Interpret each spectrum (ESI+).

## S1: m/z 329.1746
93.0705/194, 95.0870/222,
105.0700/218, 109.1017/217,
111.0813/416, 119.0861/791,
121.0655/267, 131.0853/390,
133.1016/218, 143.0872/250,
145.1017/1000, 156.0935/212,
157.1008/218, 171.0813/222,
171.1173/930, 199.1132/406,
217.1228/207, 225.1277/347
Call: Composition C20H25O4+; not identified further. Observed at 6.0 min.
Fragment ions: 225.1277 = C16H17O+; 217.1228 = C14H17O2+; 199.1132 = C14H15O+; 171.1173 = C13H15+; 171.0813 = C12H11O+; 156.0935 = C12H12+•; 145.1017 = C11H13+; 143.0872 = C11H11+; 133.1016 = C10H13+; 121.0655 = C8H9O+; 119.0861 = C9H11+; 111.0813 = C7H11O+; 109.1017 = C8H13+; 105.0700 = C8H9+; 95.0870 = C7H11+; 93.0705 = C7H9+

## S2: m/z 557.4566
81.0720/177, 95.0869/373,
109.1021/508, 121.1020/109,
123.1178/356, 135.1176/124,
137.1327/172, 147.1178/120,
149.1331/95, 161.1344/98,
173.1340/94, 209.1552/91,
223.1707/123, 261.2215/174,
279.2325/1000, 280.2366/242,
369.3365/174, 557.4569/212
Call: Composition C36H61O4+; not identified further. Likely class: Fatty Acyls. Observed at 8.2 min.
Fragment ions: 557.4569 = C36H61O4+ precursor; 369.3365 = C23H45O3+; 279.2325 = C18H31O2+; 261.2215 = C18H29O+; 223.1707 = C14H23O2+; 209.1552 = C13H21O2+; 173.1340 = C13H17+; 161.1344 = C12H17+; 149.1331 = C11H17+; 147.1178 = C11H15+; 137.1327 = C10H17+; 135.1176 = C10H15+; 123.1178 = C9H15+; 121.1020 = C9H13+; 109.1021 = C8H13+; 95.0869 = C7H11+

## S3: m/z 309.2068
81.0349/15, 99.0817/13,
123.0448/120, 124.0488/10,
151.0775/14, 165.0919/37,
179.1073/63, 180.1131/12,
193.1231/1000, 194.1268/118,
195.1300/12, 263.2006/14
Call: C18H29O4+; most likely C18H28O4 as [M+H]+. No structure assigned. Observed at 6.9 min.
Fragment ions: 193.1231 = C12H17O2+; 179.1073 = C11H15O2+; 123.0448 = C7H7O2+

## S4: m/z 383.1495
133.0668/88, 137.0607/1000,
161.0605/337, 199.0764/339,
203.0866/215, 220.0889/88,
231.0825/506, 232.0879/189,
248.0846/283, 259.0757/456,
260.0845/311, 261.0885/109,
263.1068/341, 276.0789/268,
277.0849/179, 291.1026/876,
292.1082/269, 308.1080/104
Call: Composition C22H23O6+; not identified further. Observed at 6.0 min.
Fragment ions: 308.1080 = C19H16O4+•; 291.1026 = C19H15O3+; 276.0789 = C18H12O3+•; 263.1068 = C18H15O2+; 260.0845 = C18H12O2+•; 248.0846 = C17H12O2+•; 231.0825 = C17H11O+; 203.0866 = C16H11+; 199.0764 = C13H11O2+; 161.0605 = C10H9O2+; 137.0607 = C8H9O2+

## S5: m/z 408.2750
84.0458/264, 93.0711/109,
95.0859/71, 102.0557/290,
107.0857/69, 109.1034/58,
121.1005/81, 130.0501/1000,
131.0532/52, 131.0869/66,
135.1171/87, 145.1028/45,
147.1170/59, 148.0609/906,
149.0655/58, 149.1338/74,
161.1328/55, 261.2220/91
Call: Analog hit: FA 20:3 amide of glutamic acid | [M+H]+ | delta -28.0313 | -C2H4. 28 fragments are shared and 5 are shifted. Likely C23H37NO5, observed as [M+H]+. Most simply C2H4 fewer (chain two carbons shorter), position undetermined. Observed at 7.1 min.
Fragment ions: 261.2220 = C18H29O+; 161.1328 = C12H17+; 149.1338 = C11H17+; 148.0609 = C5H10NO4+; 147.1170 = C11H15+; 145.1028 = C11H13+; 135.1171 = C10H15+; 131.0869 = C10H11+; 130.0501 = C5H8NO3+; 107.0857 = C8H11+; 102.0557 = C4H8NO2+; 95.0859 = C7H11+; 93.0711 = C7H9+; 84.0458 = C4H6NO+

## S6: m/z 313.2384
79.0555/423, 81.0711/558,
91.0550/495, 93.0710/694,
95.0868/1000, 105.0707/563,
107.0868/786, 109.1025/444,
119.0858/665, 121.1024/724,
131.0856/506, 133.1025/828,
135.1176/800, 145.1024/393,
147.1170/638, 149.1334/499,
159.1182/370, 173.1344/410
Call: Composition C18H33O4+; not identified further. Observed at 6.0 min.
Fragment ions: 159.1182 = C12H15+; 149.1334 = C11H17+; 147.1170 = C11H15+; 145.1024 = C11H13+; 135.1176 = C10H15+; 133.1025 = C10H13+; 131.0856 = C10H11+; 121.1024 = C9H13+; 119.0858 = C9H11+; 109.1025 = C8H13+; 107.0868 = C8H11+; 105.0707 = C8H9+; 95.0868 = C7H11+; 93.0710 = C7H9+; 91.0550 = C7H7+; 81.0711 = C6H9+; 79.0555 = C6H7+

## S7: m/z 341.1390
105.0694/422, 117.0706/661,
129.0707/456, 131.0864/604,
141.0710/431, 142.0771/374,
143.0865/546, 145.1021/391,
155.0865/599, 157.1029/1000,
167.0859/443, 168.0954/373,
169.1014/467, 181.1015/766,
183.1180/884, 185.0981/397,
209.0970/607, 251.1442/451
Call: Composition C20H21O5+; not identified further. Observed at 5.4 min.
Fragment ions: 251.1442 = C18H19O+; 209.0970 = C15H13O+; 185.0981 = C13H13O+; 183.1180 = C14H15+; 181.1015 = C14H13+; 169.1014 = C13H13+; 168.0954 = C13H12+•; 167.0859 = C13H11+; 157.1029 = C12H13+; 155.0865 = C12H11+; 145.1021 = C11H13+; 143.0865 = C11H11+; 141.0710 = C11H9+; 131.0864 = C10H11+; 129.0707 = C10H9+; 117.0706 = C9H9+

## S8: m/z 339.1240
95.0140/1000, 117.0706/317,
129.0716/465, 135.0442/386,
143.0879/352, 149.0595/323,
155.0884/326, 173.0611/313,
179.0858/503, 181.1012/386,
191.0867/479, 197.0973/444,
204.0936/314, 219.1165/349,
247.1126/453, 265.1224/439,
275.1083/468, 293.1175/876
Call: Composition C20H19O5+; not identified further. Observed at 5.2 min.
Fragment ions: 293.1175 = C19H17O3+; 275.1083 = C19H15O2+; 265.1224 = C18H17O2+; 247.1126 = C18H15O+; 204.0936 = C16H12+•; 197.0973 = C14H13O+; 191.0867 = C15H11+; 181.1012 = C14H13+; 179.0858 = C14H11+; 173.0611 = C11H9O2+; 135.0442 = C8H7O2+; 129.0716 = C10H9+; 117.0706 = C9H9+; 95.0140 = C5H3O2+
Chance of each structure for C20H18O5 [M+H]+: Dugesin C, C=C1C2=C(CCC13CCC=C1C(=O)OCC13)C(=O)OC2c1ccoc1: 0.34; CC1=C2CCC=C3C(=O)OCC32CCC2=C1C(c1ccoc1)OC2=O: 0.17; other: 0.49

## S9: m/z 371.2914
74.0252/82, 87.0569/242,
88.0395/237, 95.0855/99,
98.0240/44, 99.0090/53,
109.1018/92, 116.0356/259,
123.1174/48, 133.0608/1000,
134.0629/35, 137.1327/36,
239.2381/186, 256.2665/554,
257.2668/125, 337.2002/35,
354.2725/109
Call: C20H38N2O4, [M+H]+, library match (level 2). SMILES CCCCCCCCCCCCCCCC(=O)NC(CC(N)=O)C(=O)O The spectrum does not place double bonds or branches. Observed at 7.4 min.
Fragment ions: 256.2665 = C16H34NO+; 239.2381 = C16H31O+; 137.1327 = C10H17+; 133.0608 = C4H9N2O3+; 123.1174 = C9H15+; 116.0356 = C4H6NO3+; 109.1018 = C8H13+; 99.0090 = C4H3O3+; 98.0240 = C4H4NO2+; 95.0855 = C7H11+; 88.0395 = C3H6NO2+; 87.0569 = C3H7N2O+

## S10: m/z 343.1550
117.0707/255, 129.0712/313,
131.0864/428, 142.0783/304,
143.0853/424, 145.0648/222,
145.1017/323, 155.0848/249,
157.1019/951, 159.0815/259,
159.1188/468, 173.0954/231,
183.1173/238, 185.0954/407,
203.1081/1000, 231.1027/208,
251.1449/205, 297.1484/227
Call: C20H23O5+; most likely C20H22O5 as [M+H]+. No structure assigned. Observed at 5.4 min.
Fragment ions: 251.1449 = C18H19O+; 231.1027 = C14H15O3+; 203.1081 = C13H15O2+; 183.1173 = C14H15+; 159.1188 = C12H15+; 159.0815 = C11H11O+; 157.1019 = C12H13+; 145.1017 = C11H13+; 145.0648 = C10H9O+; 142.0783 = C11H10+•; 131.0864 = C10H11+; 129.0712 = C10H9+; 117.0707 = C9H9+

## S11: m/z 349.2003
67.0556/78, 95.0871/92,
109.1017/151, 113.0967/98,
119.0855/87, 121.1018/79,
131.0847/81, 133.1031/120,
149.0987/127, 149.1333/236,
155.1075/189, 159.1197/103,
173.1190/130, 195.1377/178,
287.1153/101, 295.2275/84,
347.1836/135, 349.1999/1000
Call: Composition C18H30NaO5+; not identified further. Another ion of the same compound would help confirm this. Observed at 5.4 min.
Fragment ions: 349.1999 = C18H30NaO5+ precursor; 195.1377 = C10H20NaO2+; 173.1190 = C9H17O3+; 155.1075 = C9H15O2+; 149.1333 = C11H17+; 133.1031 = C10H13+; 121.1018 = C9H13+; 119.0855 = C9H11+; 113.0967 = C7H13O+; 109.1017 = C8H13+; 95.0871 = C7H11+; 67.0556 = C5H7+

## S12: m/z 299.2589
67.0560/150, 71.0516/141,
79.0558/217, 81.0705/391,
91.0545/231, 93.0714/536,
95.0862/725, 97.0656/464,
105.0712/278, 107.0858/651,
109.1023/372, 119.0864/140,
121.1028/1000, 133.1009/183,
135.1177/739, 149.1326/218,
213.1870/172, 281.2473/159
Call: Composition C18H35O3+; not identified further. Observed at 6.1 min.
Fragment ions: 213.1870 = C13H25O2+; 149.1326 = C11H17+; 135.1177 = C10H15+; 121.1028 = C9H13+; 119.0864 = C9H11+; 109.1023 = C8H13+; 107.0858 = C8H11+; 105.0712 = C8H9+; 97.0656 = C6H9O+; 95.0862 = C7H11+; 93.0714 = C7H9+; 91.0545 = C7H7+; 81.0705 = C6H9+; 79.0558 = C6H7+

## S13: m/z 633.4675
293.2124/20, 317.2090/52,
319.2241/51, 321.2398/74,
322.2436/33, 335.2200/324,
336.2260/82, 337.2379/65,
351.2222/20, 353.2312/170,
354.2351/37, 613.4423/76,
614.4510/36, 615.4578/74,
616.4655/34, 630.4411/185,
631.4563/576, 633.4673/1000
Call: Unknown. Observed at 8.5 min.

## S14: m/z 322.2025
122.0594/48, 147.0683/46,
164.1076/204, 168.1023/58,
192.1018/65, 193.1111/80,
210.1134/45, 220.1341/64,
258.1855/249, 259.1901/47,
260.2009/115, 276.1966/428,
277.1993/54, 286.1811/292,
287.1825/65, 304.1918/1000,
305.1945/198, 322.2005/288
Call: C18H28NO4+; most likely C18H27NO4 as [M+H]+. No structure assigned. Observed at 6.1 min.
Fragment ions: 322.2005 = C18H28NO4+ precursor; 304.1918 = C18H26NO3+; 286.1811 = C18H24NO2+; 276.1966 = C17H26NO2+; 258.1855 = C17H24NO+; 220.1341 = C13H18NO2+; 210.1134 = C11H16NO3+; 168.1023 = C9H14NO2+; 164.1076 = C10H14NO+

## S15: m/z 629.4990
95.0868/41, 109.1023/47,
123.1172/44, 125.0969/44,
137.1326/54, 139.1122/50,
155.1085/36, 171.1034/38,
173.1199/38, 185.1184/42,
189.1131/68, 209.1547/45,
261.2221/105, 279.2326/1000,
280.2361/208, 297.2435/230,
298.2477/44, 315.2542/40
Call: Composition C36H69O8+; not identified further. Observed at 6.4 min.
Fragment ions: 297.2435 = C18H33O3+; 279.2326 = C18H31O2+; 261.2221 = C18H29O+; 209.1547 = C13H21O2+; 189.1131 = C9H17O4+; 185.1184 = C10H17O3+; 139.1122 = C9H15O+; 137.1326 = C10H17+; 125.0969 = C8H13O+; 123.1172 = C9H15+; 109.1023 = C8H13+; 95.0868 = C7H11+

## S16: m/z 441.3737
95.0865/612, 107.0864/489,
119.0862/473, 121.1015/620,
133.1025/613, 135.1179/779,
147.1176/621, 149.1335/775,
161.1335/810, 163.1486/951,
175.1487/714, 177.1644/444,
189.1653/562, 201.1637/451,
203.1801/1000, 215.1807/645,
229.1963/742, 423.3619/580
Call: [M+H]+, C30H48O2, CC1(C)C=CC2(C)CCC3(C)C(=CCC4C5(C)CCC(O)C(C)(CO)C5CCC43C)C2C1, Soyaspongenol C [level 2] Stereochemistry is not determined. Observed at 7.8 min.
Fragment ions: 229.1963 = C17H25+; 215.1807 = C16H23+; 203.1801 = C15H23+; 189.1653 = C14H21+; 177.1644 = C13H21+; 175.1487 = C13H19+; 163.1486 = C12H19+; 161.1335 = C12H17+; 149.1335 = C11H17+; 147.1176 = C11H15+; 135.1179 = C10H15+; 133.1025 = C10H13+; 121.1015 = C9H13+; 119.0862 = C9H11+; 107.0864 = C8H11+; 95.0865 = C7H11+

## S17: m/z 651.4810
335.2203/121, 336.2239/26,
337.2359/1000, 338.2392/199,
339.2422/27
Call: Composition C36H68NaO8+; not identified further. Another ion of the same compound would help confirm this. Observed at 6.4 min.
Fragment ions: 337.2359 = C18H34NaO4+; 335.2203 = C18H32NaO4+

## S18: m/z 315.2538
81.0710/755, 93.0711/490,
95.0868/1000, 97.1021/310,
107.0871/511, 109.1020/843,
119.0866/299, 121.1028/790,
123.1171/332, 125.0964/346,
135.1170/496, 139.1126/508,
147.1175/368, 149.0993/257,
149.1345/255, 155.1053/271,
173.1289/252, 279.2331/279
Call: C18H35O4+; most likely C18H34O4 as [M+H]+. No structure assigned. Observed at 6.4 min.
Fragment ions: 279.2331 = C18H31O2+; 149.1345 = C11H17+; 147.1175 = C11H15+; 139.1126 = C9H15O+; 135.1170 = C10H15+; 125.0964 = C8H13O+; 123.1171 = C9H15+; 121.1028 = C9H13+; 119.0866 = C9H11+; 109.1020 = C8H13+; 107.0871 = C8H11+; 97.1021 = C7H13+; 95.0868 = C7H11+; 93.0711 = C7H9+; 81.0710 = C6H9+
Chance of each structure for C18H34O4 [M+H]+: 18-hydroxy-(9,10)-epoxy-octadecanoate, O=C(O)CCCCCCCC1OC1CCCCCCCCO: 0.11; other: 0.89

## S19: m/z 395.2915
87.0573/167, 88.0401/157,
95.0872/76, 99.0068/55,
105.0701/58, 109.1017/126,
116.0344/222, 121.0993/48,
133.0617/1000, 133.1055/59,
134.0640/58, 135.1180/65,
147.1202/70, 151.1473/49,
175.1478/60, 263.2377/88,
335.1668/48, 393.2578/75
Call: FA 18:2 amide of asparagine, C22H38N2O4, [M+H]+ (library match). Double-bond position and branching are not determined. Compound class: N-acyl amide. Observed at 7.2 min.
Fragment ions: 263.2377 = C18H31O+; 135.1180 = C10H15+; 133.0617 = C4H9N2O3+; 116.0344 = C4H6NO3+; 109.1017 = C8H13+; 105.0701 = C8H9+; 95.0872 = C7H11+; 88.0401 = C3H6NO2+

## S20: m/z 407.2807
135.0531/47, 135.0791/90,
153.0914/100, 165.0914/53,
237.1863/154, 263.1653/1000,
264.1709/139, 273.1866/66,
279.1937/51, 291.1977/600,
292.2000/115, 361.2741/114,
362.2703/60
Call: Tentative composition C24H39O5+. Observed at 8.1 min.
Fragment ions: 361.2741 = C23H37O3+; 291.1977 = C18H27O3+; 273.1866 = C18H25O2+; 263.1653 = C16H23O3+; 237.1863 = C15H25O2+; 165.0914 = C10H13O2+; 153.0914 = C9H13O2+

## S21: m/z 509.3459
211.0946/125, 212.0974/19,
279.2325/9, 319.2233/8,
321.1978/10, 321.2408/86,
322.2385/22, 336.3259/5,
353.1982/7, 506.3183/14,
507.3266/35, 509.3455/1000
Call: C27H50NaO7+; most likely C27H50O7 as [M+Na]+. No structure assigned. Likely class: Fatty Acyls. Observed at 7.5 min.
Fragment ions: 509.3455 = C27H50NaO7+ precursor; 321.2408 = C18H34NaO3+; 211.0946 = C9H16NaO4+

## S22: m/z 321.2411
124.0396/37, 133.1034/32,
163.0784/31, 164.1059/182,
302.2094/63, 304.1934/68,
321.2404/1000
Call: Unknown. Observed at 6.1 min.

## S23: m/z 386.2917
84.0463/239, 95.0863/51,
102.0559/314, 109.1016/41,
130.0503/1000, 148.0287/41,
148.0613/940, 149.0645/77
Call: Level 2: C21H39NO5 | [M+H]+ | CCCCCCCCCCCCCCCC(=O)NC(CCC(=O)O)C(=O)O Chain isomers are possible. Observed at 7.7 min.
Fragment ions: 148.0613 = C5H10NO4+; 130.0503 = C5H8NO3+; 109.1016 = C8H13+; 102.0559 = C4H8NO2+; 95.0863 = C7H11+

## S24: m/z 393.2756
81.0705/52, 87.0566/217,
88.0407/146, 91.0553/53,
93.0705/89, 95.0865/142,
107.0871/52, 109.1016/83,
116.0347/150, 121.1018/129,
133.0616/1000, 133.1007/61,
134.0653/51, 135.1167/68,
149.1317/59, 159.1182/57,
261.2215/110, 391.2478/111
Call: C22H37N2O4+; most likely C22H36N2O4 as [M+H]+. No structure assigned. Likely class: Carboxylic acids and derivatives. Observed at 6.9 min.
Fragment ions: 261.2215 = C18H29O+; 159.1182 = C12H15+; 135.1167 = C10H15+; 133.0616 = C4H9N2O3+; 121.1018 = C9H13+; 116.0347 = C4H6NO3+; 109.1016 = C8H13+; 107.0871 = C8H11+; 95.0865 = C7H11+; 93.0705 = C7H9+; 91.0553 = C7H7+; 88.0407 = C3H6NO2+; 87.0566 = C3H7N2O+; 81.0705 = C6H9+

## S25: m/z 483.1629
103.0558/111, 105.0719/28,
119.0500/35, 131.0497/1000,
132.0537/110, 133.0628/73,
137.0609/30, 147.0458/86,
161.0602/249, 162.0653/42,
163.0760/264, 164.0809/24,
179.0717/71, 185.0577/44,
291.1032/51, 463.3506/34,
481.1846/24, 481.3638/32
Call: C24H28NaO9+; most likely C24H28O9 as [M+Na]+. No structure assigned. Observed at 5.4 min.
Fragment ions: 291.1032 = C19H15O3+; 185.0577 = C10H10NaO2+; 179.0717 = C10H11O3+; 163.0760 = C10H11O2+; 161.0602 = C10H9O2+; 147.0458 = C9H7O2+; 133.0628 = C7H10NaO+; 131.0497 = C9H7O+; 103.0558 = C8H7+
Chance of each structure for C24H28O9 [M+Na]+: COc1cc(C(O)C(COC(C)=O)Oc2ccc(C=CCOC(C)=O)cc2OC)ccc1O: 0.50; COc1cc(C(O)C(COC(C)=O)Oc2ccc(C=CCOC(C)=O)cc2)cc(OC)c1O: 0.04; other: 0.46

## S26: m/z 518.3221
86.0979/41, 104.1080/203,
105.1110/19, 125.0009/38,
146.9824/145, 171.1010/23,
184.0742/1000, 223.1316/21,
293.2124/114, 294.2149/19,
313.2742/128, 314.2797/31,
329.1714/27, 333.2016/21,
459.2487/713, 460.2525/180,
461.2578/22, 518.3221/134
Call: Composition C24H50NNaO7P+; not identified further. Observed at 7.0 min.
Fragment ions: 518.3221 = C24H50NNaO7P+ precursor; 459.2487 = C21H41NaO7P+; 313.2742 = C19H37O3+; 293.2124 = C16H30NaO3+; 146.9824 = C2H5NaO4P+; 104.1080 = C5H14NO+; 86.0979 = C5H12N+

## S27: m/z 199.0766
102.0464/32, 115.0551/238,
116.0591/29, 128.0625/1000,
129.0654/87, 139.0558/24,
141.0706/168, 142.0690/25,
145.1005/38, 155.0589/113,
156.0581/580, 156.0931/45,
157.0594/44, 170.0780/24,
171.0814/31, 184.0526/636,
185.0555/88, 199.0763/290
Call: Composition C13H11O2+; not identified further. Observed at 6.1 min.
Fragment ions: 199.0763 = C13H11O2+ precursor; 184.0526 = C12H8O2+•; 156.0581 = C11H8O+•; 141.0706 = C11H9+; 128.0625 = C10H8+•; 115.0551 = C9H7+

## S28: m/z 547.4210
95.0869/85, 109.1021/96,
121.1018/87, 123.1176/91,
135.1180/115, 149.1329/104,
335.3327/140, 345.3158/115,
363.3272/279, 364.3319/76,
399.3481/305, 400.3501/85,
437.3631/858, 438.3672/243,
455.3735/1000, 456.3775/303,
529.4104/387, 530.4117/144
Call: C30H59O8+; most likely C30H58O8 as [M+H]+. No structure assigned. Observed at 8.4 min.
Fragment ions: 529.4104 = C30H57O7+; 455.3735 = C27H51O5+; 437.3631 = C27H49O4+; 399.3481 = C24H47O4+; 335.3327 = C23H43O+; 149.1329 = C11H17+; 135.1180 = C10H15+; 123.1176 = C9H15+; 121.1018 = C9H13+; 109.1021 = C8H13+; 95.0869 = C7H11+
Chance of each structure for C30H58O8 [M+H]+: bis(2,3-dihydroxypropyl) tetracosanedioate, O=C(CCCCCCCCCCCCCCCCCCCCCCC(=O)OCC(O)CO)OCC(O)CO: 0.45; other: 0.55

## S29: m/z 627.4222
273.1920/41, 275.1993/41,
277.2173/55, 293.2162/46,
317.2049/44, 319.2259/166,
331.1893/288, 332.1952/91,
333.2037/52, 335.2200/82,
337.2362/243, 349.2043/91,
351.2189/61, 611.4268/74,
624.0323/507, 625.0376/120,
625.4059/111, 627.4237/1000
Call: Unassigned. Observed at 9.1 min.

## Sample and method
Source given for the study: food metagenome
Mass spectrometer: maXis
Food category: food_source_plant
Extract: ethanol-water (19:1)
Method: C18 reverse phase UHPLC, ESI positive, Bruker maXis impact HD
Material: Chia_seeds
Setting: solid material, frozen
Project: GFOP - Food - Beverage - Data set 1
